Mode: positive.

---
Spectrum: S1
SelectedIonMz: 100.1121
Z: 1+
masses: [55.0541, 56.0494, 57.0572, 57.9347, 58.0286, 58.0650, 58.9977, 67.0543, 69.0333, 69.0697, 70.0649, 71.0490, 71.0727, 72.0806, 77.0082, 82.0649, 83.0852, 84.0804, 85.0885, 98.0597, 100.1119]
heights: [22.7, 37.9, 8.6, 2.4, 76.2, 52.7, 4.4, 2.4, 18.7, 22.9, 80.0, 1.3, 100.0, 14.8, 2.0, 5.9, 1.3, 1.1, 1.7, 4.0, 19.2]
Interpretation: The ion is C6H14N+. May be an in-source fragment. It comes off at 1.2 min.
Annotated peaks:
m/z 100.1119 C6H14N+ (precursor)
m/z 72.0806 C4H10N+ loss of C2H4
m/z 70.0649 C4H8N+ loss of C2H6
m/z 69.0697 C5H9+ loss of CH5N
m/z 58.0650 C3H8N+ loss of C3H6
m/z 56.0494 C3H6N+ loss of C3H8
m/z 55.0541 C4H7+ loss of C2H7N

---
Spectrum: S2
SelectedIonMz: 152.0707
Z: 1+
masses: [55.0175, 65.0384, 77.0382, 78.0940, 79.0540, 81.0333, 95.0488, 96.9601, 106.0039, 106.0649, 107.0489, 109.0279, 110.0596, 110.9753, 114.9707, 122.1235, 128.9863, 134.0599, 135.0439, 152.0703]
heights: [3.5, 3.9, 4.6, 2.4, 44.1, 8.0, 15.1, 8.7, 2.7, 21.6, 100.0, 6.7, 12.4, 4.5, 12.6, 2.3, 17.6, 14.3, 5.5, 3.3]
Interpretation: The ion is C8H10NO2+. Class: Phenols. It comes off at 1.2 min.
Annotated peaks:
m/z 152.0703 C8H10NO2+ (precursor)
m/z 135.0439 C8H7O2+ loss of NH3
m/z 134.0599 C8H8NO+ loss of H2O
m/z 110.0596 C6H8NO+ loss of C2H2O
m/z 109.0279 C6H5O2+ loss of C2H5N
m/z 107.0489 C7H7O+ loss of CH3NO
m/z 106.0649 C7H8N+ loss of CH2O2
m/z 95.0488 C6H7O+ loss of C2H3NO
m/z 81.0333 C5H5O+ loss of C3H5NO
m/z 79.0540 C6H7+ loss of C2H3NO2
m/z 77.0382 C6H5+ loss of C2H5NO2

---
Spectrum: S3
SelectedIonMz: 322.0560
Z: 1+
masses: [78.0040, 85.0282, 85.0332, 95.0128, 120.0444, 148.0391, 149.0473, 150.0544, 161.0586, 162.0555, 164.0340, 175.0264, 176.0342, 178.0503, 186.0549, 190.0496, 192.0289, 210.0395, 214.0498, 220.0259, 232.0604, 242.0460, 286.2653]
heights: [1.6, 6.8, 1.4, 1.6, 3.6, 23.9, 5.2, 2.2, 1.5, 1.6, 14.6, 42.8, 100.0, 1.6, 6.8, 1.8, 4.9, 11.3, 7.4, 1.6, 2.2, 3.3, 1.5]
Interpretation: Formula only (level 4): ion C14H12NO8+; adduct uncertain. It comes off at 1.3 min.
Annotated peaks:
m/z 214.0498 C12H8NO3+ loss of C2H4O5
m/z 210.0395 C9H8NO5+ loss of C5H4O3
m/z 192.0289 C9H6NO4+ loss of C5H6O4
m/z 186.0549 C11H8NO2+ loss of C3H4O6
m/z 176.0342 C9H6NO3+ loss of C5H6O5
m/z 175.0264 C9H5NO3+•
m/z 164.0340 C8H6NO3+ loss of C6H6O5
m/z 148.0391 C8H6NO2+ loss of C6H6O6
m/z 85.0282 C4H5O2+

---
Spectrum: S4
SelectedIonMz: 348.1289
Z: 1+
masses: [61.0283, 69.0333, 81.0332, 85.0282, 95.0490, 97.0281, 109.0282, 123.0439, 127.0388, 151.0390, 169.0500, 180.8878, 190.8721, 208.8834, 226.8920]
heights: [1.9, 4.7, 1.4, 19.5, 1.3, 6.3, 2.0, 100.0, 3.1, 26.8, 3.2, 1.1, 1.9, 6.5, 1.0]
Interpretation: Likely formula C14H18O9 ([M+NH4]+, ion C14H22NO9+). Class: Organooxygen compounds. It comes off at 1.3 min.
Possible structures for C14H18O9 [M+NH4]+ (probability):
O=C(O)Cc1ccc(O)c(OC2OC(CO)C(O)C(O)C2O)c1: 9%
O=C(O)Cc1ccc(O)cc1OC1OC(CO)C(O)C(O)C1O: 9%
Phenylacetic acid + 2O, O-Hex, O=C(O)Cc1cc(O)ccc1OC1OC(CO)C(O)C(O)C1O: 5%
O=C(O)Cc1ccc(OC2OC(CO)C(O)C(O)C2O)c(O)c1 (in silico): 5%
something else: 72%
Annotated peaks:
m/z 151.0390 C8H7O3+ loss of C6H15NO6
m/z 123.0439 C7H7O2+
m/z 97.0281 C5H5O2+
m/z 85.0282 C4H5O2+
m/z 69.0333 C4H5O+

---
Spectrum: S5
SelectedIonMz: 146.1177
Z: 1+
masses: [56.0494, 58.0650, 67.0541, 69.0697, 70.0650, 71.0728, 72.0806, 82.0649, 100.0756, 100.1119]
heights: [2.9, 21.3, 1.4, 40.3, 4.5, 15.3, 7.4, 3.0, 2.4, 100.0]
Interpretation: Level 2: N-Methylisoleucine | C7H15NO2 | [M+H]+ | CCC(C)C(NC)C(=O)O Isomers are not excluded. (Organic acids and derivatives / Carboxylic acids and derivatives). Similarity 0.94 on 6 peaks. It comes off at 1.2 min.
Annotated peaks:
m/z 100.1119 C6H14N+ loss of CH2O2
m/z 72.0806 C4H10N+ loss of C3H6O2
m/z 70.0650 C4H8N+ loss of C3H8O2
m/z 69.0697 C5H9+ loss of C2H7NO2
m/z 58.0650 C3H8N+ loss of C4H8O2
m/z 56.0494 C3H6N+ loss of C4H10O2

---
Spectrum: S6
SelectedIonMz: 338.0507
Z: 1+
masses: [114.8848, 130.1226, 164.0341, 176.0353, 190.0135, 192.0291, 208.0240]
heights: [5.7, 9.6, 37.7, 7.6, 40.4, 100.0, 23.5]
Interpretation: Precursor ion composition C14H12NO9+; no structure assigned. It comes off at 1.3 min.
Annotated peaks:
m/z 208.0240 C9H6NO5+ loss of C5H6O4
m/z 192.0291 C9H6NO4+ loss of C5H6O5
m/z 164.0341 C8H6NO3+ loss of C6H6O6

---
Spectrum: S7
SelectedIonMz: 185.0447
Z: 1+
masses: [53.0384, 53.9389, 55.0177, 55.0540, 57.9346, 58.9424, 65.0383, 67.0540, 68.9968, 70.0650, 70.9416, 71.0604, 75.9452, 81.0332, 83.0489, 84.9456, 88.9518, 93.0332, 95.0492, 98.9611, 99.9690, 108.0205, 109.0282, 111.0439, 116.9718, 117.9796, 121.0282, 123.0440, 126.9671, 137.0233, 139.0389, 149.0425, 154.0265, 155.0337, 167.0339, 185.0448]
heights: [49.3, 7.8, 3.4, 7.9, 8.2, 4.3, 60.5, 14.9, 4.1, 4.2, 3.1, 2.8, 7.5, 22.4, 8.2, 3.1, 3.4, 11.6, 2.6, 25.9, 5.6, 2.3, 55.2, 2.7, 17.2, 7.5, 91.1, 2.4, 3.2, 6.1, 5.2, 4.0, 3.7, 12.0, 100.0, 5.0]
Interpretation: The ion is C8H9O5+. It comes off at 1.2 min.
Annotated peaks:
m/z 185.0448 C8H9O5+ (precursor)
m/z 167.0339 C8H7O4+ loss of H2O
m/z 155.0337 C7H7O4+ loss of CH2O
m/z 139.0389 C7H7O3+ loss of CH2O2
m/z 137.0233 C7H5O3+ loss of CH4O2
m/z 121.0282 C7H5O2+ loss of CH2O2 + H2O
m/z 109.0282 C6H5O2+ loss of C2H4O3
m/z 93.0332 C6H5O+ loss of C2H4O4
m/z 83.0489 C5H7O+ loss of C3H2O4
m/z 81.0332 C5H5O+ loss of C3H4O4
m/z 68.9968 C3HO2+ loss of C5H8O3
m/z 67.0540 C5H7+ loss of C3H2O5
m/z 65.0383 C5H5+ loss of C3H4O5
m/z 55.0540 C4H7+ loss of C4H2O5
m/z 53.0384 C4H5+ loss of C4H4O5

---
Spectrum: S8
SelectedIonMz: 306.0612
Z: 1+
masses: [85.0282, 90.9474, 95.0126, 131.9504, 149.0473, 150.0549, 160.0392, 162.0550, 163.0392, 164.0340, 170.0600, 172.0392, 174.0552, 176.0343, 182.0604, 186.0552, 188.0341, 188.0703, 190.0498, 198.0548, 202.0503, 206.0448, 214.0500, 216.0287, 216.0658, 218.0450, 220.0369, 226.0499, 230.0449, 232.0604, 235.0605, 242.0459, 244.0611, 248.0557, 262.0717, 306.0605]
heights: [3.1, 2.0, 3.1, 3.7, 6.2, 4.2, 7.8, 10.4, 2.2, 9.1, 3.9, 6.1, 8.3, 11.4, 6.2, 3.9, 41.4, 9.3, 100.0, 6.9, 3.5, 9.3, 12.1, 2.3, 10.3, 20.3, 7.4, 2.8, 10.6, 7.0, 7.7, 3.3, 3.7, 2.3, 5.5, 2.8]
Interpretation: Tentative composition C14H12NO7+. It comes off at 1.3 min.
Annotated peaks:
m/z 306.0605 C14H12NO7+ (precursor)
m/z 235.0605 C12H11O5+ loss of C2HNO2
m/z 232.0604 C12H10NO4+ loss of C2H2O3
m/z 230.0449 C12H8NO4+ loss of C2H4O3
m/z 218.0450 C11H8NO4+ loss of C3H4O3
m/z 216.0658 C12H10NO3+ loss of C2H2O4
m/z 214.0500 C12H8NO3+ loss of C2H4O4
m/z 206.0448 C10H8NO4+ loss of C4H4O3
m/z 198.0548 C12H8NO2+ loss of C2H4O5
m/z 190.0498 C10H8NO3+ loss of C4H4O4
m/z 188.0703 C11H10NO2+ loss of C3H2O5
m/z 188.0341 C10H6NO3+ loss of C4H6O4
m/z 182.0604 C12H8NO+ loss of C2H4O6
m/z 176.0343 C9H6NO3+ loss of C5H6O4
m/z 174.0552 C10H8NO2+ loss of C4H4O5
m/z 172.0392 C10H6NO2+ loss of C4H6O5
m/z 164.0340 C8H6NO3+ loss of C6H6O4
m/z 162.0550 C9H8NO2+ loss of C5H4O5
m/z 160.0392 C9H6NO2+ loss of C5H6O5
m/z 150.0549 C8H8NO2+ loss of C6H4O5

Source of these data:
Species: Piper
Instrument: Orbitrap ID-X
Preparation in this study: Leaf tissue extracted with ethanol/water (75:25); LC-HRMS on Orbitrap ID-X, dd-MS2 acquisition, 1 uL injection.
Material: leaf
Extract: ethanol/water 75:25
Method: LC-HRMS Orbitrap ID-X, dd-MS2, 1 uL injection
Project: Piper Plants LC-HRMS Screening
